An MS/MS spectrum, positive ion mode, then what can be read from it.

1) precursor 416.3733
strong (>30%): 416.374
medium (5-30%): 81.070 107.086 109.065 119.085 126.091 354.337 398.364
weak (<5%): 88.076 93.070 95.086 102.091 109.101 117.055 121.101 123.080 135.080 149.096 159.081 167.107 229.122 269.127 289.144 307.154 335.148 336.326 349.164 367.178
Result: Best ion formula, uncertain: C24H50NO4+. Eluted at 9.3 min.
Fragment ions: 81.070 C6H9+ | 88.076 C4H10NO+ | 93.070 C7H9+ | 95.086 C7H11+ | 102.091 C5H12NO+ | 107.086 C8H11+ | 109.065 C7H9O+ | 109.101 C8H13+ | 117.055 C5H9O3+ | 119.085 C9H11+ | 121.101 C9H13+ | 123.080 C8H11O+ | 126.091 C7H12NO+ | 135.080 C9H11O+ | 149.096 C10H13O+ | 167.107 C10H15O2+ | 336.326 C22H42NO+ loss of C2H8O3 | 354.337 C22H44NO2+ loss of C2H6O2 | 398.364 C24H48NO3+ loss of H2O | 416.374 C24H50NO4+ (precursor)

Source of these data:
Source given for the study: Ocean Environmental Samples
Acquired on: Q Exactive
Study design: Environmental ocean samples from a plumes and blooms study were profiled by untargeted LC-MS on a Q Exactive. Domoic acid and related standards are included as reference compounds.
Sample metadata: method: Q Exactive LC-MS
Dataset: 220420 PlumesBlooms EnvMetabOrbi
Keywords: Ocean
MassIVE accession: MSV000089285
